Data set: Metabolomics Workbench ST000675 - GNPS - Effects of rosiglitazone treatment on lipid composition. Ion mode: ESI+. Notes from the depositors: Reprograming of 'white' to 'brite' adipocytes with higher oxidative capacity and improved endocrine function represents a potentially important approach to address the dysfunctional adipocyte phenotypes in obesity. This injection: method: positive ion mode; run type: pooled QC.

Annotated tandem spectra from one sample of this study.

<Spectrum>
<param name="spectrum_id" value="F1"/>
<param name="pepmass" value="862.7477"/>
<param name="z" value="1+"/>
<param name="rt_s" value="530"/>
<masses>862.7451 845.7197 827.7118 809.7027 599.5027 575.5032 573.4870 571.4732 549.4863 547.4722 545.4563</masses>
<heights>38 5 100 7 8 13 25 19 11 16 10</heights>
<assignment>"C53H100NO7+ (precursor)" "C53H97O7+ (NH3 lost)" "C53H95O6+ (H2O + NH3 lost)" "C53H93O5+ (2 H2O + NH3 lost)" "" "C37H67O4+" "C37H65O4+" "" "C35H65O4+" "C35H63O4+" "C35H61O4+"</assignment>
</Spectrum>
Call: C53H100NO7+; most likely C53H96O7 as [M+NH4]+. No structure assigned.

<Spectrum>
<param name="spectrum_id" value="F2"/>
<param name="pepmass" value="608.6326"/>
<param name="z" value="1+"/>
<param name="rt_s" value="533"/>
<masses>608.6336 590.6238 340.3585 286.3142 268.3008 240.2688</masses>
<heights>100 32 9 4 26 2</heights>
<assignment>"C40H82NO2+ (precursor)" "C40H80NO+ (H2O lost)" "C22H46NO+" "" "C18H38N+" "C16H34N+"</assignment>
</Spectrum>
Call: Level 3: related to Cer 40:0;O2, with -O (-15.9949 Da). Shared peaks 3, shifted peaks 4. Ion C40H82NO2+, neutral C40H81NO2. Probably one oxygen fewer (a deoxy form); the site is not known. The link is tentative.

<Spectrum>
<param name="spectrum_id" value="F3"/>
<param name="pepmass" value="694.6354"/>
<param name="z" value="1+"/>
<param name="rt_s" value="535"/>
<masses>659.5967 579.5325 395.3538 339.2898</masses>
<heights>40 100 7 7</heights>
<assignment>"C43H79O4+ (H2O + NH3 lost)" "C37H71O4+ (C6H13NO lost)" "C25H47O3+" "C21H39O3+"</assignment>
</Spectrum>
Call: C43H84NO5+; most likely C43H80O5 as [M+NH4]+. No structure assigned.

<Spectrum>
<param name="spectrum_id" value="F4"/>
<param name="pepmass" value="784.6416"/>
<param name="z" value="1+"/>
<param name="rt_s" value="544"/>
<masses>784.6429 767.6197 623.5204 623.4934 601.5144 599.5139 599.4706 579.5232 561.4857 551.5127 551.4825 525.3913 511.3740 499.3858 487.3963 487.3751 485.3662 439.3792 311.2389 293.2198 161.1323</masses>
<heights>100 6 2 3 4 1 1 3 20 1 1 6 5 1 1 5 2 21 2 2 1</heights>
<assignment>"C49H86NO6+ (precursor)" "C49H83O6+ (NH3 lost)" "" "C40H65NO4+•" "" "" "C38H63O5+ (C11H23NO lost)" "" "C36H65O4+" "" "C38H63O2+" "" "" "" "" "" "C31H49O4+" "C27H51O4+" "C22H31O+" "" "C12H17+"</assignment>
</Spectrum>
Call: C49H86NO6+; most likely C49H82O6 as [M+NH4]+. No structure assigned.

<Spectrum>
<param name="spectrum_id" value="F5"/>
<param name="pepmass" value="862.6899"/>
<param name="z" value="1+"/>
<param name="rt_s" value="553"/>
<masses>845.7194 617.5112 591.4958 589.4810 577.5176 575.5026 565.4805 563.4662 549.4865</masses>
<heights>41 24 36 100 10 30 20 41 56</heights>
<assignment>"" "" "" "C37H65O5+" "C37H69O4+" "C37H67O4+" "C35H65O5+" "C35H63O5+" "C35H65O4+"</assignment>
</Spectrum>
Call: Best ion formula, uncertain: C55H92NO6+.
